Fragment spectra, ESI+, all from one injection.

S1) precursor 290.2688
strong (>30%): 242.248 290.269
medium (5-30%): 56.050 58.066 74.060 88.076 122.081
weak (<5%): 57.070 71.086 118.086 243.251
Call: Ion C16H36NO3+, likely [M+H]+ of C16H35NO3; structure open. Class: Organonitrogen compounds. Confidence 0.90. It comes off at 5.0 min.
Peaks:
- m/z 290.269 precursor
- m/z 242.248 C15H32NO+ (CH4O2 lost)
- m/z 122.081 C4H12NO3+
- m/z 118.086 C5H12NO2+
- m/z 88.076 C4H10NO+
- m/z 74.060 C3H8NO+
- m/z 71.086 C5H11+
- m/z 58.066 C3H8N+
- m/z 57.070 C4H9+
- m/z 56.050 C3H6N+
Candidates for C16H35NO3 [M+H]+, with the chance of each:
- N,N-bis(2-hydroxyethyl)dodecan-1-amine oxide, CCCCCCCCCCCC[N+]([O-])(CCO)CCO (0.49)
- other (0.51)

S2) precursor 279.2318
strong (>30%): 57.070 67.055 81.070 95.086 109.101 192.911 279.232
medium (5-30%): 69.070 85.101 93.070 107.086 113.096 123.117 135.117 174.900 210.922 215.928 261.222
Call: The ion is C18H31O2+. Class: Fatty Acyls. Confidence 1.00. It comes off at 5.0 min.
Peaks:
- m/z 279.232 precursor
- m/z 261.222 C18H29O+ (H2O lost)
- m/z 135.117 C10H15+
- m/z 123.117 C9H15+
- m/z 113.096 C7H13O+
- m/z 109.101 C8H13+
- m/z 107.086 C8H11+
- m/z 95.086 C7H11+
- m/z 93.070 C7H9+
- m/z 85.101 C6H13+
- m/z 81.070 C6H9+
- m/z 69.070 C5H9+
- m/z 67.055 C5H7+
- m/z 57.070 C4H9+

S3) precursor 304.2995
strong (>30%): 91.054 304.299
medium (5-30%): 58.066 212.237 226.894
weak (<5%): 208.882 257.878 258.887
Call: Benzododecinium, CCCCCCCCCCCC[N+](C)(C)Cc1ccccc1 or a close isomer (C21H38N, [M]+). Class: Benzene and substituted derivatives. Confidence 0.96. It comes off at 6.2 min.
Peaks:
- m/z 304.299 precursor
- m/z 212.237 C14H30N+ (C7H8 lost)
- m/z 91.054 C7H7+
- m/z 58.066 C3H8N+
Candidates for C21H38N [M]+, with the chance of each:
- Benzododecinium, CCCCCCCCCCCC[N+](C)(C)Cc1ccccc1 (0.96)
- other (0.04)

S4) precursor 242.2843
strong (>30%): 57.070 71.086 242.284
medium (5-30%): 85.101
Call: The ion is C16H36N+. Class: Organonitrogen compounds. Confidence 1.00. It comes off at 6.4 min.
Peaks:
- m/z 242.284 precursor
- m/z 85.101 C6H13+
- m/z 71.086 C5H11+
- m/z 57.070 C4H9+

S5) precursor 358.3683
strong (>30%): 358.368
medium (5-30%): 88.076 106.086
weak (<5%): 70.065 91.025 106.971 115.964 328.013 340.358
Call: The ion is C22H48NO2+. Confidence 1.00. It comes off at 7.0 min.
Peaks:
- m/z 358.368 precursor
- m/z 340.358 C22H46NO+ (H2O lost)

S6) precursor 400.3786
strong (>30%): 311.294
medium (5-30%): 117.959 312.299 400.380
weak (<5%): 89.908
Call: The ion is C24H50NO3+. Confidence 0.99. It comes off at 7.5 min.
Peaks:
- m/z 400.380 precursor
- m/z 311.294 C20H39O2+ (C4H11NO lost)
Candidates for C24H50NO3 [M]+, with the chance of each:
- 2-hydroxyethyl-dimethyl-(2-octadecanoyloxyethyl)azanium, CCCCCCCCCCCCCCCCCC(=O)OCC[N+](C)(C)CCO (0.40)
- other (0.60)

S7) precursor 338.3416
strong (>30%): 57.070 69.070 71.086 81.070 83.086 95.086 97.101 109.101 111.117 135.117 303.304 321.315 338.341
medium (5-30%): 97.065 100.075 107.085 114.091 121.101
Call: FA 22:1 amide, C22H43NO, [M+H]+ (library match). Belongs to fatty acid amide. It comes off at 7.6 min.
Peaks:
- m/z 338.341 precursor
- m/z 321.315 C22H41O+ (NH3 lost)
- m/z 303.304 C22H39+ (H2O + NH3 lost)
- m/z 135.117 C10H15+
- m/z 121.101 C9H13+
- m/z 114.091 C6H12NO+
- m/z 111.117 C8H15+
- m/z 109.101 C8H13+
- m/z 107.085 C8H11+
- m/z 100.075 C5H10NO+
- m/z 97.101 C7H13+
- m/z 97.065 C6H9O+
- m/z 95.086 C7H11+
- m/z 83.086 C6H11+
- m/z 81.070 C6H9+
- m/z 71.086 C5H11+
- m/z 69.070 C5H9+
- m/z 57.070 C4H9+

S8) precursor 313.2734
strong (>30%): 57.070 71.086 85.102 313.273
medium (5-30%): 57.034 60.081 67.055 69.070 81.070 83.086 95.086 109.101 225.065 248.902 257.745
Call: The ion is C19H37O3+. Class: Glycerolipids. Confidence 1.00. It comes off at 7.7 min.
Peaks:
- m/z 313.273 precursor
- m/z 109.101 C8H13+
- m/z 95.086 C7H11+
- m/z 85.102 C6H13+
- m/z 83.086 C6H11+
- m/z 81.070 C6H9+
- m/z 71.086 C5H11+
- m/z 69.070 C5H9+
- m/z 67.055 C5H7+
- m/z 57.070 C4H9+
- m/z 57.034 C3H5O+

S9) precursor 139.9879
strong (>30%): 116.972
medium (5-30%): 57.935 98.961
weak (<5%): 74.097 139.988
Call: Not annotated. It comes off at 8.8 min.

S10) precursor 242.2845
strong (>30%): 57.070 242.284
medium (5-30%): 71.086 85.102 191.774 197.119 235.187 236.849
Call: The ion is C16H36N+. Class: Organonitrogen compounds. Confidence 1.00. It comes off at 9.2 min.
Peaks:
- m/z 242.284 precursor
- m/z 85.102 C6H13+
- m/z 71.086 C5H11+
- m/z 57.070 C4H9+

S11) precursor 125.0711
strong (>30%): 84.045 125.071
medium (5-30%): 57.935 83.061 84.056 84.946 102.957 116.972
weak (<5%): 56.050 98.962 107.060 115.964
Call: The ion is C6H9N2O+. Confidence 0.99. It comes off at 9.3 min.
Peaks:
- m/z 125.071 precursor
- m/z 107.060 C6H7N2+ (H2O lost)
- m/z 84.045 C4H6NO+ (C2H3N lost)
- m/z 83.061 C4H7N2+ (C2H2O lost)

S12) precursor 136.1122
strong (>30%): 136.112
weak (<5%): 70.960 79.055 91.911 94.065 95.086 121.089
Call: The ion is C9H14N+. Confidence 0.99. It comes off at 9.5 min.
Peaks:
- m/z 136.112 precursor
- m/z 121.089 C8H11N+•
- m/z 95.086 C7H11+ (C2H3N lost)
- m/z 94.065 C6H8N+ (C3H6 lost)
- m/z 79.055 C6H7+ (C3H7N lost)

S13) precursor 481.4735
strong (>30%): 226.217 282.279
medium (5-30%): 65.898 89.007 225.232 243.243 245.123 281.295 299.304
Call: Ion C30H61N2O2+, likely [M+H]+ of C30H60N2O2; structure open. Confidence 0.95. It comes off at 9.7 min.
Peaks:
- m/z 299.304 C18H39N2O+
- m/z 282.279 C18H36NO+
- m/z 281.295 C18H37N2+
- m/z 243.243 C14H31N2O+
- m/z 226.217 C14H28NO+
- m/z 225.232 C14H29N2+
Candidates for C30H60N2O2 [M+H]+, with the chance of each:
- CCCCCCCCCCCCCCCC(=O)NCCNC(=O)CCCCCCCCCCC (in silico) (0.18)
- other (0.82)

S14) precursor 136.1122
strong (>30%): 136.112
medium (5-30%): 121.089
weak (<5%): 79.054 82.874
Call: The ion is C9H14N+. Confidence 1.00. It comes off at 10.0 min.
Peaks:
- m/z 136.112 precursor
- m/z 121.089 C8H11N+•
- m/z 79.054 C6H7+ (C3H7N lost)

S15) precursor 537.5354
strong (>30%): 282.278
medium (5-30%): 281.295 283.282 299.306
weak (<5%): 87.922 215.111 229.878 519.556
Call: Ion C34H69N2O2+, likely [M+H]+ of C34H68N2O2; structure open. Class: Fatty Acyls. Confidence 0.99. It comes off at 11.1 min.
Peaks:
- m/z 299.306 C18H39N2O+
- m/z 282.278 C18H36NO+
- m/z 281.295 C18H37N2+
Candidates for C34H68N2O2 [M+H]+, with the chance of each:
- N-[2-(hexadecanoylamino)ethyl]hexadecanamide, CCCCCCCCCCCCCCCC(=O)NCCNC(=O)CCCCCCCCCCCCCCC (0.58)
- other (0.42)

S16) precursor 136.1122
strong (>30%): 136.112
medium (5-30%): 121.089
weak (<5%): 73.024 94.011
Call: The ion is C9H14N+. Confidence 1.00. It comes off at 11.6 min.
Peaks:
- m/z 136.112 precursor
- m/z 121.089 C8H11N+•

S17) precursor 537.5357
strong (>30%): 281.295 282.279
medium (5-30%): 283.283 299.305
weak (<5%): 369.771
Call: Ion C34H69N2O2+, likely [M+H]+ of C34H68N2O2; structure open. Class: Fatty Acyls. Confidence 1.00. It comes off at 11.6 min.
Peaks:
- m/z 299.305 C18H39N2O+
- m/z 282.279 C18H36NO+
- m/z 281.295 C18H37N2+
Candidates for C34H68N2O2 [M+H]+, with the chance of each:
- N-[2-(hexadecanoylamino)ethyl]hexadecanamide, CCCCCCCCCCCCCCCC(=O)NCCNC(=O)CCCCCCCCCCCCCCC (0.58)
- other (0.42)

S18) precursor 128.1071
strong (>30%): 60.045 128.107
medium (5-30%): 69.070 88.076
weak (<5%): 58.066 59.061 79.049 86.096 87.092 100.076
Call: The ion is C7H14NO+. Confidence 1.00. It comes off at 11.7 min.
Peaks:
- m/z 128.107 precursor
- m/z 100.076 C5H10NO+ (C2H4 lost)
- m/z 88.076 C4H10NO+ (C3H4 lost)
- m/z 86.096 C5H12N+ (C2H2O lost)
- m/z 69.070 C5H9+ (C2H5NO lost)
- m/z 60.045 C2H6NO+ (C5H8 lost)
- m/z 58.066 C3H8N+ (C4H6O lost)
Candidates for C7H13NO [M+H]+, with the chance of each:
- N-cyclopentylacetamide, CC(=O)NC1CCCC1 (0.17)
- 2,4,4-trimethyl-5,6-dihydro-1,3-oxazine, CC1=NC(C)(C)CCO1 (0.04)
- other (0.79)

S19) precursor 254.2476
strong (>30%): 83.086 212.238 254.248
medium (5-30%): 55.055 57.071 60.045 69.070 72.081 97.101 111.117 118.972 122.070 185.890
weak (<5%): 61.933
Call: The ion is C16H32NO+. Confidence 1.00. It comes off at 11.8 min.
Peaks:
- m/z 254.248 precursor
- m/z 212.238 C14H30N+ (C2H2O lost)
- m/z 111.117 C8H15+
- m/z 97.101 C7H13+
- m/z 83.086 C6H11+
- m/z 72.081 C4H10N+
- m/z 69.070 C5H9+
- m/z 60.045 C2H6NO+
- m/z 57.071 C4H9+
- m/z 55.055 C4H7+

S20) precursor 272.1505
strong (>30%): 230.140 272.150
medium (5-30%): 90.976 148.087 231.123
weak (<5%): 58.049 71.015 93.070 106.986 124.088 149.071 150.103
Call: The ion is C14H18N5O+. Another ion of the same compound would help confirm this. Confidence 0.98. It comes off at 11.8 min.
Peaks:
- m/z 272.150 precursor
- m/z 231.123 C12H15N4O+ (C2H3N lost)
- m/z 230.140 C12H16N5+ (C2H2O lost)
- m/z 150.103 C8H12N3+
- m/z 149.071 C8H9N2O+
- m/z 148.087 C8H10N3+
- m/z 124.088 C6H10N3+
- m/z 93.070 C7H9+

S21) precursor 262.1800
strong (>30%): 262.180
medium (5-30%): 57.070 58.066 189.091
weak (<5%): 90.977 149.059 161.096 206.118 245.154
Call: The ion is C16H24NO2+. Confidence 1.00. It comes off at 11.8 min.
Peaks:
- m/z 262.180 precursor
- m/z 245.154 C16H21O2+ (NH3 lost)
- m/z 206.118 C12H16NO2+ (C4H8 lost)
- m/z 189.091 C12H13O2+ (C4H11N lost)
- m/z 161.096 C11H13O+
- m/z 58.066 C3H8N+
- m/z 57.070 C4H9+

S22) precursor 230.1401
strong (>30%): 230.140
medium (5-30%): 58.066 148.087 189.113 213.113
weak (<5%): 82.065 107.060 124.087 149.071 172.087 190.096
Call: The ion is C12H16N5+. Class: Diazines. Confidence 1.00. It comes off at 11.8 min.
Peaks:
- m/z 230.140 precursor
- m/z 213.113 C12H13N4+ (NH3 lost)
- m/z 189.113 C10H13N4+ (C2H3N lost)
- m/z 172.087 C10H10N3+ (C2H6N2 lost)
- m/z 148.087 C8H10N3+ (C4H6N2 lost)
- m/z 124.087 C6H10N3+
- m/z 107.060 C6H7N2+
- m/z 58.066 C3H8N+

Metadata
Instrument: Q Exactive
Run type: blank
Method: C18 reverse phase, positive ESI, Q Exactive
Title: ABX 3D Mouse Plates 17-21
Keywords: Antibiotics, mouse models
